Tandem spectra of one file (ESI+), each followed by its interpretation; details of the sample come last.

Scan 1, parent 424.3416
large, >20%	85.0289 [C4H5O2+]; 424.3436 [C25H46NO4+ precursor]
medium, 5-20%	93.0705 [C7H9+]; 95.0850 [C7H11+]; 133.1009 [C10H13+]; 144.0989; 163.1458
small, <5%	83.0858 [C6H11+]; 145.1044; 154.9408
ID: Ion formula C25H46NO4+; adduct and structure open. Class: Fatty Acyls. RT 395 s.

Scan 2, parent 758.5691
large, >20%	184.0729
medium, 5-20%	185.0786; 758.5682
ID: PC 34:2, C42H80NO8P, [M+H]+; phosphatidylcholine by its class-specific fragments. RT 398 s.

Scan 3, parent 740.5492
large, >20%	146.9790; 184.0707; 601.5137; 681.4761 [C37H71NaO7P+ loss of C3H9N]; 740.5489 [C40H80NNaO7P+ precursor]
medium, 5-20%	535.5007; 602.5165; 603.5269; 682.4803 [C36H70NNaO7P+ loss of C4H10]; 683.4724
small, <5%	86.0953 [C5H12N+]; 164.0075; 185.0748; 263.2355; 536.5028; 599.4957; 681.4069; 738.4963
ID: Ion formula C40H80NNaO7P+; adduct and structure open. Class: Glycerophospholipids. RT 507 s.

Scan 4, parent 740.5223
large, >20%	313.2724 [C19H37O3+]; 558.4849 [C36H64NO3+]; 599.5037 [C39H67O4+]; 600.5026; 682.4811 [C38H69NO7P+ loss of C3H6O]
medium, 5-20%	86.0962 [C5H12N+]; 90.9755; 146.9809; 158.9630; 184.0710; 200.9501; 203.1794 [C15H23+]; 226.9500; 239.2375 [C16H31O+]; 265.9606; 282.2850; 314.2784; 330.2766 [C22H36NO+]; 361.2730 [C23H37O3+]; 559.4929; 601.5064; 603.5354 [C39H71O4+]; 683.4747; 737.5032; 740.5132 [C41H75NO8P+ precursor]
small, <5%	123.1152; 164.0050; 599.4241; 679.4673; 738.4994
ID: Ion formula C41H75NO8P+; adduct and structure open. Class: Glycerophospholipids. RT 728 s.

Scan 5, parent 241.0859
large, >20%	152.0611; 153.0704 [C12H9+ loss of C3H4O3]; 209.0589 [C14H9O2+ loss of CH4O]
medium, 5-20%	210.0622
ID: Ion C15H13O3+, likely [M+H]+ of C15H12O3; structure open. RT 319 s.
Ranked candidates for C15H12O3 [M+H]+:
  Methyl 2-benzoylbenzoate, COC(=O)c1ccccc1C(=O)c1ccccc1 31%
  other 69%

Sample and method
Species: Mus musculus
Acquired on: impact
Preparation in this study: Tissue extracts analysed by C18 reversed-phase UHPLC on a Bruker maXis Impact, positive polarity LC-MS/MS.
Run details: method: C18 RP-UHPLC positive maXis Impact; material: vagina
Tags: SEED Grants, Mouse, Metabolomics, Vaginal Microbiome
